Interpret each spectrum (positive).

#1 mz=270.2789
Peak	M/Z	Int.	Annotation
1	55.0538	77	C4H7+
2	57.0573	116
3	57.0695	330	C4H9+
4	58.0656	999	C3H8N+
5	59.0695	64
6	68.0494	47	C4H6N+
7	70.0653	123	C4H8N+
8	72.0808	158	C4H10N+
9	84.0808	126	C5H10N+
10	84.9610	89
11	85.0817	62
12	85.1003	74	C6H13+
13	100.0720	62
14	105.0685	62
15	106.0855	55
16	124.0857	84
17	143.8565	70
18	159.0652	69
19	165.8768	64
Annotation: The ion is C17H36NO+. (p = 1.00). RT = 895 s

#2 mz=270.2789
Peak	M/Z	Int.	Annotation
1	57.0698	581	C4H9+
2	58.0653	999	C3H8N+
3	69.0446	116
4	70.0651	342	C4H8N+
5	72.0808	552	C4H10N+
6	73.0843	132
7	81.0434	330
8	84.0810	756	C5H10N+
9	84.9582	64
10	88.0765	226	C4H10NO+
11	91.0520	248
12	95.0609	85
13	96.0815	158	C6H10N+
14	97.0744	90
15	99.0827	75
16	100.0741	103
17	107.0470	91
18	126.9073	65
19	132.0798	231
20	144.0540	160
21	145.9316	60
22	149.0959	293
23	160.1141	115
24	173.0938	106
25	184.0754	152
26	187.0614	125
27	190.1323	56
28	196.0907	249
29	200.0647	93
30	213.1222	54
31	229.1045	97
32	230.1360	94
Annotation: The ion is C17H36NO+. (p = 0.98). RT = 889 s

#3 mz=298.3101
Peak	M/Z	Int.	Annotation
1	55.0537	97	C4H7+
2	57.0575	70
3	57.0697	413	C4H9+
4	58.0652	999	C3H8N+
5	68.0499	56	C4H6N+
6	69.0568	56
7	70.0665	43
8	71.0854	239	C5H11+
9	72.0806	110	C4H10N+
10	84.0804	476	C5H10N+
11	85.0847	97
12	102.0903	84	C5H12NO+
13	108.0676	46
14	120.8808	55
15	124.8881	50
16	145.0754	77
17	157.0367	40
18	160.0826	59
19	177.8231	44
20	198.0893	68
21	239.1244	48
22	241.1706	54
23	242.2835	71	C16H36N+
Annotation: The ion is C19H40NO+. (p = 0.99). RT = 878 s.
Structure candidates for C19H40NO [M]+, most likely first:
- dimethyl-(oxiran-2-ylmethyl)-tetradecylazanium, CCCCCCCCCCCCCC[N+](C)(C)CC1CO1, p=13%
- none of these, p=87%

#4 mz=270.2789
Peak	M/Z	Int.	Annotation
1	56.0496	26	C3H6N+
2	57.0327	50	C3H5O+
3	57.0583	39
4	57.0697	193	C4H9+
5	58.0657	191	C3H8N+
6	59.0607	30
7	83.0862	13	C6H11+
8	84.0810	102	C5H10N+
9	84.9583	67
10	85.1005	33	C6H13+
11	102.0906	86	C5H12NO+
12	119.0469	16
13	126.8688	21
14	157.0983	12
15	158.8891	49
16	161.1331	23
17	165.8758	20
18	181.8724	19
19	182.8260	22
20	183.8666	16
21	188.8982	24
22	203.0368	21
23	208.9623	10
24	212.2360	47	C14H30N+
25	213.2390	28
26	213.8642	34
27	214.0962	48
28	214.2558	13
29	226.8979	13
30	227.0864	14
31	232.0661	15
32	240.1567	21
33	253.1940	12
34	256.2667	19
35	270.2784	999	precursor
Annotation: The ion is C17H36NO+. (p = 0.92). RT = 891 s

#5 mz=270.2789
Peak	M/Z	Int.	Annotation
1	51.9398	113
2	55.0542	52	C4H7+
3	56.0497	84	C3H6N+
4	57.0575	131
5	57.0701	120	C4H9+
6	58.0651	999	C3H8N+
7	67.0287	44
8	71.0743	66
9	80.0494	102
10	84.0807	204	C5H10N+
11	86.0882	45
12	91.0542	40
13	95.0723	58
14	118.0633	43
15	147.0788	53
16	159.0905	51
Annotation: The ion is C17H36NO+. (p = 1.00). RT = 881 s

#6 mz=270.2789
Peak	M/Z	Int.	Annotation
1	55.0547	63	C4H7+
2	57.0335	109	C3H5O+
3	57.0702	407	C4H9+
4	58.0653	999	C3H8N+
5	72.0818	143
6	84.0806	456	C5H10N+
Annotation: The ion is C17H36NO+. (p = 1.00). RT = 882 s

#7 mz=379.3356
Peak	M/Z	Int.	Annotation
1	55.0529	297
2	57.0696	999	C4H9+
3	69.0685	163
4	71.0866	144
5	81.0702	205	C6H9+
6	83.0835	196
7	85.1005	175	C6H13+
8	89.0581	216
9	95.0850	514	C7H11+
10	97.1016	153	C7H13+
11	109.1001	601	C8H13+
12	111.1166	200	C8H15+
13	112.1209	165
14	121.1016	149	C9H13+
15	123.1187	200
16	131.0865	231
17	135.1158	196	C10H15+
18	145.1010	923	C11H13+
19	147.1174	378	C11H15+
20	157.1008	297	C12H13+
21	159.1171	662	C12H15+
22	173.1330	238	C13H17+
23	199.1506	167
24	203.1798	201	C15H23+
25	225.1585	184
26	227.1394	128
27	227.1773	161
28	233.2229	237
29	241.1941	283	C18H25+
30	251.1760	169
31	269.2270	163	C20H29+
32	287.2685	188
33	297.2552	139
34	324.2813	176	C24H36+•
35	363.1668	192
36	379.3357	366	precursor
Annotation: The ion is C28H43+. (p = 0.95). RT = 888 s.
Structure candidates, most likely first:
- Ergosterol, CC(C)C(C)C=CC(C)C1CCC2C3=CC=C4CC(O)CCC4(C)C3CCC21C as [M+H-H2O]+, p=18%
- CC(C)C(C)C=CC(C)C1CCC2C3C=CC4=CC=CCC4(C)C3CCC12C as [M+H]+, p=13%
- ergosta-7,22-diene-3beta,6beta-diol, CC(C)C(C)C=CC(C)C1CCC2C3=CC(O)C4CC(O)CCC4(C)C3CCC21C as [M+H-2H2O]+, p=11%
- Vitamin D2, C=C1CCC(O)CC1=CC=C1CCCC2(C)C1CCC2C(C)C=CC(C)C(C)C as [M+H-H2O]+, p=5%
- none of these, p=53%

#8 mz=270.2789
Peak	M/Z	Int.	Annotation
1	56.0495	127	C3H6N+
2	57.0578	92
3	57.0702	162	C4H9+
4	58.0652	999	C3H8N+
5	59.0678	58
6	84.0805	126	C5H10N+
7	91.0547	78
8	116.0510	60
9	119.0591	65
Annotation: The ion is C17H36NO+. (p = 1.00). RT = 876 s

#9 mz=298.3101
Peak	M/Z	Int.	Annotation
1	55.0546	79	C4H7+
2	57.0698	572	C4H9+
3	58.0656	999	C3H8N+
4	59.0677	74
5	69.0286	41
6	70.0643	54	C4H8N+
7	71.0859	78	C5H11+
8	72.0808	105	C4H10N+
9	81.0706	61	C6H9+
10	84.0809	601	C5H10N+
11	100.0757	44	C5H10NO+
12	102.0908	48	C5H12NO+
13	129.0736	47
14	135.0663	81
15	135.0881	47
16	136.0849	85
17	143.0831	79
18	163.8784	61
19	165.8664	65
20	223.1451	44
21	240.2640	44
Annotation: The ion is C19H40NO+. (p = 0.99). RT = 881 s.
Structure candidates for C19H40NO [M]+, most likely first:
- dimethyl-(oxiran-2-ylmethyl)-tetradecylazanium, CCCCCCCCCCCCCC[N+](C)(C)CC1CO1, p=13%
- none of these, p=87%

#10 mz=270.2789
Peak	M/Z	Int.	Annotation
1	54.0338	63	C3H4N+
2	55.0552	123	C4H7+
3	56.0496	183	C3H6N+
4	57.0569	65
5	57.0700	128	C4H9+
6	58.0652	999	C3H8N+
7	59.0684	121
8	70.0637	106
9	71.0720	54
10	84.0802	180	C5H10N+
11	92.0481	47
Annotation: The ion is C17H36NO+. (p = 1.00). RT = 879 s

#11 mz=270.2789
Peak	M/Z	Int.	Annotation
1	56.0492	68	C3H6N+
2	57.0581	161
3	57.0687	202
4	58.0653	999	C3H8N+
5	59.0688	67
6	67.9354	42
7	70.0654	57	C4H8N+
8	71.0855	54	C5H11+
9	72.0801	123	C4H10N+
10	84.0807	452	C5H10N+
11	102.0906	86	C5H12NO+
12	212.2395	40
Annotation: The ion is C17H36NO+. (p = 1.00). RT = 877 s

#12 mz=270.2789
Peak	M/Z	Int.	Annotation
1	55.0540	43	C4H7+
2	56.0497	95	C3H6N+
3	57.0573	70
4	57.0696	397	C4H9+
5	58.0655	999	C3H8N+
6	71.0851	67	C5H11+
7	72.0813	150	C4H10N+
8	84.0807	618	C5H10N+
9	102.0915	79	C5H12NO+
10	105.0442	44
11	148.0851	45
12	169.0741	42
Annotation: The ion is C17H36NO+. (p = 1.00). RT = 881 s

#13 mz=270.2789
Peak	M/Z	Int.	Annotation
1	57.0320	97
2	57.0575	81
3	57.0696	463	C4H9+
4	58.0655	999	C3H8N+
5	59.0683	92
6	70.0650	158	C4H8N+
7	72.0809	125	C4H10N+
8	78.0330	46
9	84.0811	320	C5H10N+
10	84.9604	53
11	119.0472	50
12	134.0702	60
13	134.1001	47
14	158.0964	77
15	161.1079	48
16	172.0874	48
17	229.1564	94
Annotation: The ion is C17H36NO+. (p = 1.00). RT = 894 s

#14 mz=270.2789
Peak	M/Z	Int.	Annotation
1	51.9401	43
2	55.0536	46	C4H7+
3	57.0568	106
4	57.0699	344	C4H9+
5	58.0652	999	C3H8N+
6	70.0651	69	C4H8N+
7	71.0858	42	C5H11+
8	72.0811	106	C4H10N+
9	84.0813	235	C5H10N+
Annotation: The ion is C17H36NO+. (p = 1.00). RT = 883 s

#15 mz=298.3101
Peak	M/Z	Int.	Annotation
1	55.0550	118	C4H7+
2	56.0496	61	C3H6N+
3	57.0568	73
4	57.0698	159	C4H9+
5	58.0652	999	C3H8N+
6	72.0801	75	C4H10N+
7	77.0369	97
8	78.0322	62
9	79.0173	116
10	84.0793	82
11	99.0690	59
12	109.0576	57
13	117.0555	55
14	131.0595	78
15	134.0960	45
16	166.0670	42
17	211.0981	61
18	227.0699	46
Annotation: The ion is C19H40NO+. (p = 0.98). RT = 875 s

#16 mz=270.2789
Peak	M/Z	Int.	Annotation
1	55.0543	70	C4H7+
2	57.0580	51
3	57.0695	185	C4H9+
4	58.0653	999	C3H8N+
5	64.9273	73
6	66.0351	69
7	70.0645	87	C4H8N+
8	84.0794	107
9	85.0844	40
10	85.9600	62
11	97.0749	68
12	161.0803	47
Annotation: The ion is C17H36NO+. (p = 1.00). RT = 883 s

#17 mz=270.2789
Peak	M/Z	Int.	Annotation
1	51.9394	100
2	57.0704	452	C4H9+
3	58.0658	999	C3H8N+
4	59.0599	94
5	59.0684	85
6	69.0701	86	C5H9+
7	70.0648	48	C4H8N+
8	70.9408	75
9	71.0858	53	C5H11+
10	72.0791	80
11	81.0443	55
12	84.0813	152	C5H10N+
13	84.9588	68
14	98.0963	72	C6H12N+
15	109.0748	105
16	128.0463	47
17	145.1009	98
18	192.1096	54
19	210.1148	66
Annotation: The ion is C17H36NO+. (p = 1.00). RT = 896 s

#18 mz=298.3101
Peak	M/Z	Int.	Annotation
1	57.0694	107	C4H9+
2	58.0657	86	C3H8N+
3	62.0597	16	C2H8NO+
4	71.0840	37
5	72.0807	39	C4H10N+
6	84.0810	139	C5H10N+
7	85.1010	85	C6H13+
8	88.0748	36	C4H10NO+
9	89.0595	46
10	91.9390	18
11	102.0908	114	C5H12NO+
12	118.0855	34
13	123.0507	19
14	128.1409	38
15	133.0872	16
16	138.0560	19
17	164.8755	19
18	165.8745	37
19	168.8673	24
20	174.9193	10
21	176.1174	21
22	178.8716	10
23	180.8663	20
24	197.8293	30
25	210.0840	10
26	228.0859	18
27	240.2374	14
28	240.2700	24
29	241.1184	29
30	241.2676	13
31	243.1337	25
32	245.1525	10
33	258.1340	18
34	258.1620	23
35	270.2776	12	C17H36NO+
36	298.3105	999	precursor
Annotation: The ion is C19H40NO+. (p = 0.97). RT = 881 s

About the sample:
Species: Tunicata
Instrument: 6545 Q-TOF LC/MS
Preparation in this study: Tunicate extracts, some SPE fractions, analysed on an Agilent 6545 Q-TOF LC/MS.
Material: tunicate
Method: Agilent 6545 Q-TOF LC/MS
Project: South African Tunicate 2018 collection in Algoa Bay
